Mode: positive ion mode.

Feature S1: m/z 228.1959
67.0544: 0.264 = C5H7+ (C8H19NO2 lost)
69.0701: 0.226 = C5H9+ (C8H17NO2 lost)
81.0701: 0.416 = C6H9+ (C7H17NO2 lost)
83.0857: 0.480 = C6H11+ (C7H15NO2 lost)
95.0857: 1.000 = C7H11+ (C6H15NO2 lost)
97.1014: 0.348 = C7H13+ (C6H13NO2 lost)
109.1014: 0.681 = C8H13+ (C5H13NO2 lost)
175.1484: 0.683 = C13H19+ (2 H2O + NH3 lost)
193.1591: 0.214 = C13H21O+ (H2O + NH3 lost)
210.1854: 0.266 = C13H24NO+ (H2O lost)
Interpretation: Ion formula C13H26NO2+; adduct and structure open. Likely class: Fatty Acyls. Retention time: 17.0 min.

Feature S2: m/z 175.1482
81.0701: 0.065 = C6H9+ (C7H10 lost)
91.0544: 0.047 = C7H7+ (C6H12 lost)
93.0701: 0.050 = C7H9+ (C6H10 lost)
95.0857: 0.044 = C7H11+ (C6H8 lost)
105.0701: 0.085 = C8H9+ (C5H10 lost)
119.0858: 0.183 = C9H11+ (C4H8 lost)
133.1014: 0.198 = C10H13+ (C3H6 lost)
147.1170: 0.127 = C11H15+ (C2H4 lost)
161.0103: 0.081
175.1484: 1.000 = precursor
Interpretation: Ion formula C13H19+; adduct and structure open. May be an in-source fragment. Retention time: 17.0 min.

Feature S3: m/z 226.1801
81.0701: 0.333 = C6H9+ (C7H15NO2 lost)
83.0857: 0.336 = C6H11+ (C7H13NO2 lost)
95.0857: 0.236 = C7H11+ (C6H13NO2 lost)
97.1014: 0.201 = C7H13+ (C6H11NO2 lost)
107.0857: 0.212 = C8H11+ (C5H13NO2 lost)
121.1014: 0.181 = C9H13+ (C4H11NO2 lost)
163.1484: 0.547 = C12H19+ (CH5NO2 lost)
180.1750: 0.954 = C12H22N+ (CH2O2 lost)
181.1590: 0.201 = C12H21O+ (CH3NO lost)
226.1804: 1.000 = precursor
Interpretation: Ion formula C13H24NO2+; adduct and structure open. Retention time: 17.0 min.

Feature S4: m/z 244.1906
81.0702: 0.124 = C6H9+ (C7H17NO3 lost)
83.0859: 0.117 = C6H11+ (C7H15NO3 lost)
95.0859: 0.156 = C7H11+ (C6H15NO3 lost)
163.1481: 0.206 = C12H19+ (CH7NO3 lost)
173.1333: 0.076 = C13H17+ (H9NO3 lost)
180.1750: 0.342 = C12H22N+ (CH2O2 + H2O lost)
181.1593: 0.097 = C12H21O+ (CH5NO2 lost)
198.1858: 0.141 = C12H24NO+ (CH2O2 lost)
226.1317: 0.082
226.1804: 1.000 = C13H24NO2+ (H2O lost)
Interpretation: C13H26NO3+; most likely C13H25NO3 as [M+H]+. No structure assigned. Likely class: Fatty Acyls. Retention time: 17.0 min.
Possible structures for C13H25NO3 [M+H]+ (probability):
  13-amino-13-oxotridecanoic acid, NC(=O)CCCCCCCCCCCC(=O)O (in silico) 0.21
  other 0.79

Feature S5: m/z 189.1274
119.0858: 0.075 = C9H11+ (C4H6O lost)
133.1014: 0.077 = C10H13+ (C3H4O lost)
145.1014: 0.071 = C11H13+ (C2H4O lost)
147.0807: 0.071 = C10H11O+ (C3H6 lost)
147.1171: 0.086 = C11H15+ (C2H2O lost)
156.0935: 0.052 = C12H12+•
161.0964: 0.055 = C11H13O+ (C2H4 lost)
161.1328: 0.049 = C12H17+ (CO lost)
171.1171: 0.259 = C13H15+ (H2O lost)
189.1276: 1.000 = precursor
Interpretation: Ion formula C13H17O+; adduct and structure open. Retention time: 16.6 min.

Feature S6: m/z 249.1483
85.0649: 0.344 = C5H9O+ (C10H12O2 lost)
99.0806: 0.784 = C6H11O+ (C9H10O2 lost)
151.1120: 0.592 = C10H15O+ (C5H6O2 lost)
165.1277: 0.867 = C11H17O+ (C4H4O2 lost)
191.1432: 0.245 = C13H19O+ (C2H2O2 lost)
203.1434: 0.243 = C14H19O+ (CH2O2 lost)
205.1589: 0.336 = C14H21O+ (CO2 lost)
231.1383: 0.295 = C15H19O2+ (H2O lost)
231.1746: 0.659
249.1488: 1.000 = precursor
Interpretation: C15H21O3+; most likely C15H20O3 as [M+H]+. No structure assigned. Retention time: 16.8 min.

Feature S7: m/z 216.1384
82.0653: 0.102 = C5H8N+ (C9H10O lost)
100.0758: 0.081 = C5H10NO+ (C9H8 lost)
110.0602: 0.099 = C6H8NO+ (C8H10 lost)
128.0708: 0.123
133.0650: 0.919 = C9H9O+ (C5H9N lost)
145.1014: 0.092 = C11H13+ (C3H5NO lost)
173.1327: 0.294 = C13H17+ (HNCO lost)
198.1280: 0.051 = C14H16N+ (H2O lost)
199.1120: 0.040 = C14H15O+ (NH3 lost)
216.1385: 1.000 = precursor
Interpretation: C14H18NO+; most likely C14H17NO as [M+H]+. No structure assigned. Retention time: 17.0 min.

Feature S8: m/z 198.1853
69.0701: 0.180 = C5H9+ (C7H15NO lost)
81.0701: 0.192 = C6H9+ (C6H15NO lost)
83.0857: 0.509 = C6H11+ (C6H13NO lost)
97.1014: 0.343 = C7H13+ (C5H11NO lost)
100.0759: 0.184 = C5H10NO+ (C7H14 lost)
107.0858: 0.167 = C8H11+ (C4H13NO lost)
114.0916: 0.177 = C6H12NO+ (C6H12 lost)
163.1484: 0.775 = C12H19+ (H2O + NH3 lost)
181.1590: 0.438 = C12H21O+ (NH3 lost)
198.1856: 1.000 = precursor
Interpretation: Ion formula C12H24NO+; adduct and structure open. Retention time: 17.0 min.

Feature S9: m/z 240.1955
81.0700: 0.085 = C6H9+ (C8H17NO2 lost)
83.0857: 0.081 = C6H11+ (C8H15NO2 lost)
95.0857: 0.125 = C7H11+ (C7H15NO2 lost)
107.0855: 0.081 = C8H11+ (C6H15NO2 lost)
124.1123: 0.143 = C8H14N+ (C6H12O2 lost)
138.1279: 0.113 = C9H16N+ (C5H10O2 lost)
180.1749: 1.000 = C12H22N+ (C2H4O2 lost)
222.1852: 0.189 = C14H24NO+ (H2O lost)
226.1801: 0.278 = C13H24NO2+ (CH2 lost)
240.1952: 0.331 = precursor
Interpretation: Ion formula C14H26NO2+; adduct and structure open. Retention time: 16.9 min.

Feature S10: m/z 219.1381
94.0653: 0.172
141.0009: 0.160
145.1013: 0.185 = C11H13+ (C3H6O2 lost)
159.0134: 0.302
159.1171: 0.289 = C12H15+ (C2H4O2 lost)
173.1328: 0.303 = C13H17+ (CH2O2 lost)
177.0914: 0.319 = C11H13O2+ (C3H6 lost)
201.1277: 0.161 = C14H17O+ (H2O lost)
201.1641: 0.147
219.1383: 1.000 = precursor
Interpretation: Ion formula C14H19O2+; adduct and structure open. Retention time: 17.1 min.

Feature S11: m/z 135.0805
79.0544: 0.297 = C6H7+ (C3H4O lost)
91.0544: 0.235 = C7H7+ (C2H4O lost)
93.0701: 0.180 = C7H9+ (C2H2O lost)
105.0701: 0.119 = C8H9+ (CH2O lost)
107.0493: 0.089 = C7H7O+ (C2H4 lost)
107.0857: 0.477 = C8H11+ (CO lost)
115.0543: 0.062
117.0701: 0.070 = C9H9+ (H2O lost)
119.0857: 0.073
135.0805: 1.000 = precursor
Interpretation: Ion formula C9H11O+; adduct and structure open. Retention time: 16.6 min.

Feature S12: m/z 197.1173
119.0858: 0.965 = C9H11+ (C2H6O3 lost)
123.0808: 0.199 = C8H11O+ (C3H6O2 lost)
135.1170: 0.228 = C10H15+ (CH2O3 lost)
137.0964: 1.000 = C9H13O+ (C2H4O2 lost)
147.0807: 0.214 = C10H11O+ (CH6O2 lost)
165.0914: 0.157 = C10H13O2+ (CH4O lost)
169.1014: 0.215
179.1070: 0.758 = C11H15O2+ (H2O lost)
182.1093: 0.161
197.1175: 0.697 = precursor
Interpretation: Ion formula C11H17O3+; adduct and structure open. Retention time: 16.7 min.

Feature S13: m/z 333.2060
95.0858: 0.124 = C7H11+
269.1900: 0.110 = C19H25O+ (CH2O2 + H2O lost)
271.1680: 0.121
273.1853: 0.129 = C18H25O2+ (C2H4O2 lost)
287.1649: 0.158 = C18H23O3+ (C2H6O lost)
287.2011: 0.159 = C19H27O2+ (CH2O2 lost)
297.1861: 0.117 = C20H25O2+ (2 H2O lost)
315.1584: 0.195
315.1959: 0.260 = C20H27O3+ (H2O lost)
333.2051: 1.000 = precursor
Interpretation: Ion formula C20H29O4+; adduct and structure open. Retention time: 17.1 min.

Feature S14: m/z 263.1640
147.0804: 0.078 = C10H11O+ (C6H12O2 lost)
161.0963: 0.093 = C11H13O+ (C5H10O2 lost)
189.0910: 0.081 = C12H13O2+ (C4H10O lost)
199.1484: 0.104 = C15H19+ (CH2O2 + H2O lost)
203.1435: 0.188 = C14H19O+ (C2H4O2 lost)
207.1017: 0.079 = C12H15O3+ (C4H8 lost)
217.1591: 0.219 = C15H21O+ (CH2O2 lost)
245.1176: 0.080
245.1537: 0.273 = C16H21O2+ (H2O lost)
263.1640: 1.000 = precursor
Interpretation: Ion formula C16H23O3+; adduct and structure open. Retention time: 16.9 min.

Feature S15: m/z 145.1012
85.0844: 0.008
91.0544: 0.036 = C7H7+ (C4H6 lost)
105.0701: 0.114 = C8H9+ (C3H4 lost)
105.0913: 0.007
115.0543: 0.025 = C9H7+ (C2H6 lost)
117.0701: 0.158 = C9H9+ (C2H4 lost)
118.9272: 0.009
130.0781: 0.077 = C10H10+•
143.0860: 0.040
145.1014: 1.000 = precursor
Interpretation: Ion formula C11H13+; adduct and structure open. Retention time: 16.8 min.

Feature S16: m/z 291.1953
95.0857: 0.182 = C7H11+ (C11H16O3 lost)
109.1014: 0.186 = C8H13+ (C10H14O3 lost)
111.0807: 0.430 = C7H11O+ (C11H16O2 lost)
151.0756: 1.000 = C9H11O2+ (C9H16O lost)
189.1279: 0.412 = C13H17O+ (C5H10O2 lost)
207.1384: 0.858 = C13H19O2+ (C5H8O lost)
245.1544: 0.295 = C16H21O2+ (C2H6O lost)
273.1482: 0.267
273.1853: 0.322 = C18H25O2+ (H2O lost)
291.1955: 0.908 = precursor
Interpretation: Ion formula C18H27O3+; adduct and structure open. Retention time: 17.1 min.

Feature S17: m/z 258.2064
81.0701: 0.085 = C6H9+ (C8H19NO3 lost)
83.0856: 0.055 = C6H11+ (C8H17NO3 lost)
95.0858: 0.073 = C7H11+ (C7H17NO3 lost)
107.0857: 0.051 = C8H11+ (C6H17NO3 lost)
163.1483: 0.281 = C12H19+ (C2H9NO3 lost)
173.1329: 0.109 = C13H17+ (CH11NO3 lost)
180.1750: 0.248 = C12H22N+ (C2H6O3 lost)
181.1590: 0.157 = C12H21O+ (C2H7NO2 lost)
198.1857: 0.071 = C12H24NO+ (C2H4O2 lost)
226.1805: 1.000 = C13H24NO2+ (CH4O lost)
Interpretation: C14H28NO3+; most likely C14H27NO3 as [M+H]+. No structure assigned. Likely class: Fatty Acyls. Retention time: 17.0 min.
Possible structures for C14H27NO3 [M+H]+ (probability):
  COC(=O)CCCCCCCCCCCC(N)=O (in silico) 0.09
  14-amino-14-oxotetradecanoic acid, NC(=O)CCCCCCCCCCCCC(=O)O (in silico) 0.03
  other 0.88

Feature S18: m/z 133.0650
79.0544: 0.210 = C6H7+ (C3H2O lost)
91.0545: 0.073 = C7H7+ (C2H2O lost)
95.0494: 0.026 = C6H7O+ (C3H2 lost)
103.0544: 0.120 = C8H7+ (CH2O lost)
105.0034: 0.020
105.0701: 0.464 = C8H9+ (CO lost)
119.0191: 0.032
123.0806: 0.232
131.0859: 0.042
133.0651: 1.000 = precursor
Interpretation: Ion formula C9H9O+; adduct and structure open. Likely class: Benzene and substituted derivatives. Retention time: 17.0 min.

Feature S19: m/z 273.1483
157.1013: 0.038
171.1172: 0.034
185.1329: 0.029
213.1274: 0.042 = C15H17O+ (C2H4O2 lost)
213.1641: 0.033
227.1433: 0.073 = C16H19O+ (CH2O2 lost)
227.1794: 0.035
255.1381: 1.000 = C17H19O2+ (H2O lost)
255.1728: 0.054
273.1485: 0.893 = precursor
Interpretation: Ion formula C17H21O3+; adduct and structure open. Retention time: 16.9 min.

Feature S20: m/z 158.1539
57.0702: 0.037 = C4H9+ (C5H11NO lost)
58.0654: 0.005
102.0915: 0.206 = C5H12NO+ (C4H8 lost)
116.1073: 0.007
143.0860: 0.006
158.1542: 1.000 = precursor
Interpretation: C9H20NO+; most likely C9H19NO as [M+H]+. No structure assigned. Retention time: 16.8 min.

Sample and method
Mass spectrometer: Q Exactive HF
Study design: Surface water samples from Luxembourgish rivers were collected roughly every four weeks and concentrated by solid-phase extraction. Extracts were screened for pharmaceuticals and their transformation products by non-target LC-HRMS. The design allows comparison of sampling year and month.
This injection: setting: river, Luxembourg monitoring; method: LC-HRMS Q Exactive HF, positive mode; extract: solid-phase extraction (HLB disk), acetonitrile/water 10:90; material: river surface water
Data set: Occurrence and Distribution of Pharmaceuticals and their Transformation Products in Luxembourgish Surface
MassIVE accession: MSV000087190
